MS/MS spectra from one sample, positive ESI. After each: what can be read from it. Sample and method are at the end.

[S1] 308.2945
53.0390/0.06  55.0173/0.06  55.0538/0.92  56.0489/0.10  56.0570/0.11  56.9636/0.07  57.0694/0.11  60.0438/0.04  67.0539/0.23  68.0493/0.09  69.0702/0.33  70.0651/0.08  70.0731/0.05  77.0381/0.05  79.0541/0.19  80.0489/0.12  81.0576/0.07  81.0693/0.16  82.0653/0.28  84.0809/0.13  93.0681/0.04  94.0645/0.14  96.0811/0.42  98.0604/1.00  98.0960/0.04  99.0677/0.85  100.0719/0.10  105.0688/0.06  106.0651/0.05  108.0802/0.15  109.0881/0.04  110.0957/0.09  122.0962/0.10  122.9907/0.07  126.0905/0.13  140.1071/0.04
C20H38NO+; most likely C20H37NO as [M+H]+. No structure assigned. Eluted at 618 s.
Peaks: 53.0390: C4H5+; 55.0173: C3H3O+; 55.0538: C4H7+; 56.0489: C3H6N+; 57.0694: C4H9+; 67.0539: C5H7+; 68.0493: C4H6N+; 69.0702: C5H9+; 70.0651: C4H8N+; 77.0381: C6H5+; 79.0541: C6H7+; 80.0489: C5H6N+; 81.0693: C6H9+; 82.0653: C5H8N+; 84.0809: C5H10N+; 94.0645: C6H8N+; 96.0811: C6H10N+; 98.0604: C5H8NO+; 98.0960: C6H12N+; 105.0688: C8H9+; 106.0651: C7H8N+; 108.0802: C7H10N+; 110.0957: C7H12N+; 122.0962: C8H12N+; 126.0905: C7H12NO+

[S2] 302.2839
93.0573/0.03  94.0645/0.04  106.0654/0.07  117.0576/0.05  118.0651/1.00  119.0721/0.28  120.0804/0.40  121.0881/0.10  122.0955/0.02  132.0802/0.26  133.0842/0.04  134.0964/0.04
Ion formula C21H36N+; adduct and structure open. Eluted at 683 s.
Peaks: 94.0645: C6H8N+; 106.0654: C7H8N+; 118.0651: C8H8N+; 119.0721: C8H9N+•; 120.0804: C8H10N+; 132.0802: C9H10N+

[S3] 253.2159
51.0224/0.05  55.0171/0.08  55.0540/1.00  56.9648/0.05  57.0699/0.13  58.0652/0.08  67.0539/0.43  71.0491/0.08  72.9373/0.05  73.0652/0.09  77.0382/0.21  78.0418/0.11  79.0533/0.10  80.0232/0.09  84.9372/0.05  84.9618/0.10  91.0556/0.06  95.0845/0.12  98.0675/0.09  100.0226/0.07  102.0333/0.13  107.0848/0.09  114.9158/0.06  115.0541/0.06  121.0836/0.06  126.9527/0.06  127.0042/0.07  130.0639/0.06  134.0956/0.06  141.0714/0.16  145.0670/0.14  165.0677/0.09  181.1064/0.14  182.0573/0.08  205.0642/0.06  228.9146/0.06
Ion formula C16H29O2+; adduct and structure open. Eluted at 698 s.
Peaks: 51.0224: C4H3+; 55.0171: C3H3O+; 55.0540: C4H7+; 57.0699: C4H9+; 67.0539: C5H7+; 71.0491: C4H7O+; 73.0652: C4H9O+; 77.0382: C6H5+; 79.0533: C6H7+; 95.0845: C7H11+; 107.0848: C8H11+

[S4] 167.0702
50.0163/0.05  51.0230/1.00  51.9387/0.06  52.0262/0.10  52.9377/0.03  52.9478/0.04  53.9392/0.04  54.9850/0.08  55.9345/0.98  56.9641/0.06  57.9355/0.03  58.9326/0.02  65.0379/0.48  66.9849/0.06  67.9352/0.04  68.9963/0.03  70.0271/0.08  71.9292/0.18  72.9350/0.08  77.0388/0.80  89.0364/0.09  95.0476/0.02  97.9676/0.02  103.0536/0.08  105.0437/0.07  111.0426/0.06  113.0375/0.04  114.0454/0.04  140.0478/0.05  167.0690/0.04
C9H11O3+; most likely C9H10O3 as [M+H]+. No structure assigned. Eluted at 575 s.
Peaks: 51.0230: C4H3+; 65.0379: C5H5+; 77.0388: C6H5+ (loss of C3H6O3); 103.0536: C8H7+ (loss of CH2O2 + H2O); 167.0690: C9H11O3+ (precursor)

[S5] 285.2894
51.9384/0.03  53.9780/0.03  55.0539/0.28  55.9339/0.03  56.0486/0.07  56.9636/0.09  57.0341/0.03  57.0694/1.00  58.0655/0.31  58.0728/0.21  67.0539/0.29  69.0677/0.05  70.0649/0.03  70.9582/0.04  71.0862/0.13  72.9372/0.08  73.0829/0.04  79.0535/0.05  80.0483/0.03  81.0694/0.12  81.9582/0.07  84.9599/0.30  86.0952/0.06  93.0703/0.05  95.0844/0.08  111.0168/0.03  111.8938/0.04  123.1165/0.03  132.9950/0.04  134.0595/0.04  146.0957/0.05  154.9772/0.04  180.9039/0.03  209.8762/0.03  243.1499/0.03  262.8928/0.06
C17H37N2O+; most likely C17H36N2O as [M+H]+. No structure assigned. Eluted at 480 s.
Peaks: 55.0539: C4H7+; 56.0486: C3H6N+; 57.0694: C4H9+; 58.0655: C3H8N+; 67.0539: C5H7+; 71.0862: C5H11+; 79.0535: C6H7+; 81.0694: C6H9+; 93.0703: C7H9+
Structure candidates for C17H36N2O [M+H]+, most likely first: N-[3-(Dimethylamino)propyl]dodecanamide, CCCCCCCCCCCC(=O)NCCCN(C)C 20%; none of these 80%

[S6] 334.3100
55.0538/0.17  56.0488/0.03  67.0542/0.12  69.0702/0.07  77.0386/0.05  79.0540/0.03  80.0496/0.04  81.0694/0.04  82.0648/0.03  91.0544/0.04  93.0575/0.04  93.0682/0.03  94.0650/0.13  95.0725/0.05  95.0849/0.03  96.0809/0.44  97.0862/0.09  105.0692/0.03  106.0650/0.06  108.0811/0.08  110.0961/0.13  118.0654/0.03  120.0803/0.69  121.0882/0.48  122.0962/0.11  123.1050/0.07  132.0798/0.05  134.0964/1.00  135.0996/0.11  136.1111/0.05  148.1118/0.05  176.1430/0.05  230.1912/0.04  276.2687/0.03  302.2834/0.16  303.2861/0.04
Ion formula C22H40NO+; adduct and structure open. Eluted at 627 s.
Peaks: 55.0538: C4H7+; 67.0542: C5H7+; 69.0702: C5H9+; 77.0386: C6H5+; 81.0694: C6H9+; 94.0650: C6H8N+; 96.0809: C6H10N+; 106.0650: C7H8N+; 108.0811: C7H10N+; 110.0961: C7H12N+; 120.0803: C8H10N+; 121.0882: C8H11N+•; 122.0962: C8H12N+; 132.0798: C9H10N+; 134.0964: C9H12N+; 136.1111: C9H14N+; 148.1118: C10H14N+; 176.1430: C12H18N+; 302.2834: C21H36N+ (loss of CH4O)

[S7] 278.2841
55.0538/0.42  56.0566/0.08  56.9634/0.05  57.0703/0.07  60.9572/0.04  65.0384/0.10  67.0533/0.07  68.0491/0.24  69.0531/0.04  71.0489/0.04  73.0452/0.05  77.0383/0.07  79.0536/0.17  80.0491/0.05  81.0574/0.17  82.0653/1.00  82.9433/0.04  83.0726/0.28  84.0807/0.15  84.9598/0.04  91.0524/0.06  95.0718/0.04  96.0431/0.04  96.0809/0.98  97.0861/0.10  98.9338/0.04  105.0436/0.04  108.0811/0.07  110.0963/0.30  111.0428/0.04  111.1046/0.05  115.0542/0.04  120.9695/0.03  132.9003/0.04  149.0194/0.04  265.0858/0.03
C19H36N+; most likely C19H35N as [M+H]+. No structure assigned. Eluted at 634 s.
Peaks: 55.0538: C4H7+; 57.0703: C4H9+; 65.0384: C5H5+; 67.0533: C5H7+; 68.0491: C4H6N+; 77.0383: C6H5+; 79.0536: C6H7+; 80.0491: C5H6N+; 82.0653: C5H8N+; 84.0807: C5H10N+; 96.0809: C6H10N+; 108.0811: C7H10N+; 110.0963: C7H12N+
Structure candidates for C19H35N [M+H]+, most likely first: CCCCCCC=CCCCCCCC1CCN=C1C (in silico) 16%; none of these 84%

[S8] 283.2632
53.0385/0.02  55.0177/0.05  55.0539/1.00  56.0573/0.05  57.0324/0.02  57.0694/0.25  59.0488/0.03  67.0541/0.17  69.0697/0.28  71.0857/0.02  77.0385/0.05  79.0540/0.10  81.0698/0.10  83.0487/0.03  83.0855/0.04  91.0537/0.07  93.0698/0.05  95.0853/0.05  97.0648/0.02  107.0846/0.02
Ion formula C18H35O2+; adduct and structure open. Eluted at 762 s.
Peaks: 55.0177: C3H3O+; 55.0539: C4H7+; 57.0694: C4H9+; 67.0541: C5H7+; 69.0697: C5H9+; 77.0385: C6H5+; 79.0540: C6H7+; 81.0698: C6H9+; 83.0855: C6H11+; 91.0537: C7H7+; 93.0698: C7H9+; 95.0853: C7H11+

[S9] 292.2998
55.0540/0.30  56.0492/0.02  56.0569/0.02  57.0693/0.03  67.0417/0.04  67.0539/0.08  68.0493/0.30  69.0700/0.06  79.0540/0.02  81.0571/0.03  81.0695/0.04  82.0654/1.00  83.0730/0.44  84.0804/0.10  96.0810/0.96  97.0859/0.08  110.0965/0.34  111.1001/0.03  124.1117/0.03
C20H38N+; most likely C20H37N as [M+H]+. No structure assigned. Eluted at 660 s.
Peaks: 55.0540: C4H7+; 67.0539: C5H7+; 68.0493: C4H6N+; 69.0700: C5H9+; 82.0654: C5H8N+; 84.0804: C5H10N+; 96.0810: C6H10N+; 110.0965: C7H12N+
Structure candidates for C20H37N [M+H]+, most likely first: CCCCCCC=CCCCCCCCC1CCN=C1C (in silico) 10%; none of these 90%

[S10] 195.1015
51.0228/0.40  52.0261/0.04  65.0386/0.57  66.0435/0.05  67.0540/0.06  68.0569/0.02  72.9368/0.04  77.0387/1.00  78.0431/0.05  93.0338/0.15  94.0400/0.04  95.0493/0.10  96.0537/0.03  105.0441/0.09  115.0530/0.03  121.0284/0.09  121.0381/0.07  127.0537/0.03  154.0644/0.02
C11H15O3+; most likely C11H14O3 as [M+H]+. No structure assigned. Eluted at 574 s.
Peaks: 51.0228: C4H3+; 65.0386: C5H5+; 67.0540: C5H7+; 77.0387: C6H5+; 93.0338: C6H5O+; 95.0493: C6H7O+; 121.0284: C7H5O2+ (loss of C4H10O)
Structure candidates for C11H14O3 [M+H]+, most likely first: Butyl paraben, CCCCOC(=O)c1ccc(O)cc1 36%; Ethyl 4-ethoxybenzoate, CCOC(=O)c1ccc(OCC)cc1 18%; 4-Butoxybenzoic acid, CCCCOc1ccc(C(=O)O)cc1 9%; none of these 37%

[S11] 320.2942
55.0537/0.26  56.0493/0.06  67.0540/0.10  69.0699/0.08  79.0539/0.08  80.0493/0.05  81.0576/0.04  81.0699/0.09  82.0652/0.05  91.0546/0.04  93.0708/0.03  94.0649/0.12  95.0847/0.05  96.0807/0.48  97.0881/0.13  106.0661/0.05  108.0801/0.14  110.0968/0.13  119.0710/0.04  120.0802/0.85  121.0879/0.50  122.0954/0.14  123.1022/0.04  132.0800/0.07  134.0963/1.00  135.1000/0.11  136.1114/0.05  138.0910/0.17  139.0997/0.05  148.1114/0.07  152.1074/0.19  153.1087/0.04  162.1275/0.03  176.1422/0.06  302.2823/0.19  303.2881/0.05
C21H38NO+; most likely C21H37NO as [M+H]+. No structure assigned. Eluted at 563 s.
Peaks: 55.0537: C4H7+; 56.0493: C3H6N+; 67.0540: C5H7+; 69.0699: C5H9+; 79.0539: C6H7+; 80.0493: C5H6N+; 81.0699: C6H9+; 82.0652: C5H8N+; 94.0649: C6H8N+; 95.0847: C7H11+; 96.0807: C6H10N+; 108.0801: C7H10N+; 110.0968: C7H12N+; 120.0802: C8H10N+; 121.0879: C8H11N+•; 122.0954: C8H12N+; 132.0800: C9H10N+; 134.0963: C9H12N+; 136.1114: C9H14N+; 138.0910: C8H12NO+; 148.1114: C10H14N+; 152.1074: C9H14NO+; 176.1422: C12H18N+; 302.2823: C21H36N+ (loss of H2O)

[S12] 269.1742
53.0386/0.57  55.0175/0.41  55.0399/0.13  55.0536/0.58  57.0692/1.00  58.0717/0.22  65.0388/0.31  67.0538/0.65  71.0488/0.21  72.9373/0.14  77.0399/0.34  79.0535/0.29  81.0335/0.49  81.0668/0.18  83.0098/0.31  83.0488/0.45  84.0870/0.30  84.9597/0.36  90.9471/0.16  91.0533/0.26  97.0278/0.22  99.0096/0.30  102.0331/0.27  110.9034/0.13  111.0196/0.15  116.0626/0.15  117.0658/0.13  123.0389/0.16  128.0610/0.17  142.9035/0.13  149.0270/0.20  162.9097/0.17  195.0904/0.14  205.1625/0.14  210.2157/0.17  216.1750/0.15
Ion formula C15H25O4+; adduct and structure open. Eluted at 488 s.
Peaks: 53.0386: C4H5+; 55.0175: C3H3O+; 55.0536: C4H7+; 57.0692: C4H9+; 65.0388: C5H5+; 67.0538: C5H7+; 71.0488: C4H7O+; 79.0535: C6H7+; 81.0335: C5H5O+; 83.0488: C5H7O+; 91.0533: C7H7+; 97.0278: C5H5O2+; 116.0626: C9H8+•; 128.0610: C10H8+•

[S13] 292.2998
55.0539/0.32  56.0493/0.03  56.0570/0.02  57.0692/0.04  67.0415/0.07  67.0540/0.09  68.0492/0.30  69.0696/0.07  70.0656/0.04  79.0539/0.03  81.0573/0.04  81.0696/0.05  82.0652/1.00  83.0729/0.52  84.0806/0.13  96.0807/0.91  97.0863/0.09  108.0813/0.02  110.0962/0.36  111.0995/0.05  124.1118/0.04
C20H38N+; most likely C20H37N as [M+H]+. No structure assigned. Eluted at 685 s.
Peaks: 55.0539: C4H7+; 57.0692: C4H9+; 67.0540: C5H7+; 68.0492: C4H6N+; 69.0696: C5H9+; 81.0696: C6H9+; 82.0652: C5H8N+; 84.0806: C5H10N+; 96.0807: C6H10N+; 110.0962: C7H12N+
Structure candidates for C20H37N [M+H]+, most likely first: CCCCCCC=CCCCCCCCC1CCN=C1C (in silico) 10%; none of these 90%

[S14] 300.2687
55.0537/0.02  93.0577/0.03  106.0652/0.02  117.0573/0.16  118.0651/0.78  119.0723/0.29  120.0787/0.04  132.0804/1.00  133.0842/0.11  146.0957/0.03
Ion formula C21H34N+; adduct and structure open. Eluted at 614 s.
Peaks: 117.0573: C8H7N+•; 118.0651: C8H8N+; 119.0723: C8H9N+•; 132.0804: C9H10N+

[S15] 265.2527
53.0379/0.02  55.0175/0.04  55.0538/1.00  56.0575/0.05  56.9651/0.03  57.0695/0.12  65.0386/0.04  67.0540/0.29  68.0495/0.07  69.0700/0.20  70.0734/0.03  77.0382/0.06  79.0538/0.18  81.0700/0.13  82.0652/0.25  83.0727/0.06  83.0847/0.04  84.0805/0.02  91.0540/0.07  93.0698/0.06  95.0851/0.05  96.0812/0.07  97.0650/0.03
Ion formula C18H33O+; adduct and structure open. Eluted at 763 s.
Peaks: 55.0175: C3H3O+; 55.0538: C4H7+; 57.0695: C4H9+; 67.0540: C5H7+; 69.0700: C5H9+; 77.0382: C6H5+; 79.0538: C6H7+; 81.0700: C6H9+; 83.0847: C6H11+; 91.0540: C7H7+; 93.0698: C7H9+; 95.0851: C7H11+

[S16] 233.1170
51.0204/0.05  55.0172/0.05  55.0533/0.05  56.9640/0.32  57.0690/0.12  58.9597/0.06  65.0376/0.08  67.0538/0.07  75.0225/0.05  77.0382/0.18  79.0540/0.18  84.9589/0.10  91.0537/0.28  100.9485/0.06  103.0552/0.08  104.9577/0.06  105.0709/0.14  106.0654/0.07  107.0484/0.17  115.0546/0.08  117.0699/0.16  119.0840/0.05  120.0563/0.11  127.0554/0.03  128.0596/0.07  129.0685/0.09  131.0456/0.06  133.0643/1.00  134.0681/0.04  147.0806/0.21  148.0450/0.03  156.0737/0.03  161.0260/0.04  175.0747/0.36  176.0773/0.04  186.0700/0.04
Ion formula C14H17O3+; adduct and structure open. Eluted at 483 s.
Peaks: 55.0172: C3H3O+; 55.0533: C4H7+; 57.0690: C4H9+; 65.0376: C5H5+; 67.0538: C5H7+; 77.0382: C6H5+; 79.0540: C6H7+; 91.0537: C7H7+; 107.0484: C7H7O+; 115.0546: C9H7+; 117.0699: C9H9+; 120.0563: C8H8O+•; 133.0643: C9H9O+; 147.0806: C10H11O+ (loss of C4H6O2); 175.0747: C11H11O2+ (loss of C3H6O)

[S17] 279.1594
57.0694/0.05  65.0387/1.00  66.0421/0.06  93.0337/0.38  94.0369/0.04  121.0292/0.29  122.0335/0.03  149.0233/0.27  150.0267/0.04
C16H23O4+; most likely C16H22O4 as [M+H]+. No structure assigned. Class: Benzene and substituted derivatives. Eluted at 747 s.
Peaks: 57.0694: C4H9+; 65.0387: C5H5+; 93.0337: C6H5O+; 149.0233: C8H5O3+
Structure candidates for C16H22O4 [M+H]+, most likely first: Dibutyl phthalate, CCCCOC(=O)c1ccccc1C(=O)OCCCC 30%; Diisobutyl phthalate, CC(C)COC(=O)c1ccccc1C(=O)OCC(C)C 10%; Octyl hydrogen phthalate, CCCCCCCCOC(=O)c1ccccc1C(=O)O 8%; Butyl isobutyl phthalate, CCCCOC(=O)c1ccccc1C(=O)OCC(C)C 3%; none of these 49%

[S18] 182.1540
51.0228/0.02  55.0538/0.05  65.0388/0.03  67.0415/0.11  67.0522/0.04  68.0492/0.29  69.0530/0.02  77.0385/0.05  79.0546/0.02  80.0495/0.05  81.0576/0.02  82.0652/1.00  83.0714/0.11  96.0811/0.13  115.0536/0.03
C11H20NO+; most likely C11H19NO as [M+H]+. No structure assigned. Eluted at 584 s.
Peaks: 55.0538: C4H7+; 68.0492: C4H6N+; 77.0385: C6H5+; 80.0495: C5H6N+; 82.0652: C5H8N+; 96.0811: C6H10N+ (loss of C5H10O)

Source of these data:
Listed for the study as a whole: bacterial community associated with wheatgrass, Agropyron cristatum
Acquired on: Agilent iFunnel 6550 Q-ToF LC/MS System
Preparation in this study: Agilent Eclipse C18 column (1.8 um, 2.1x50 mm), water/acetonitrile gradient with 0.1% formic acid, 2-98% in 18 min, 0.4 mL/min; Agilent 6550 Q-ToF, positive mode MS/MS.
Study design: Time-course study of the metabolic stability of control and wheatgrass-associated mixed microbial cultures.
Material: mixed microbial culture
Data set: Metabolic output from Wheatgrass Mixed Microbial Culture
Keywords: stability, MMC
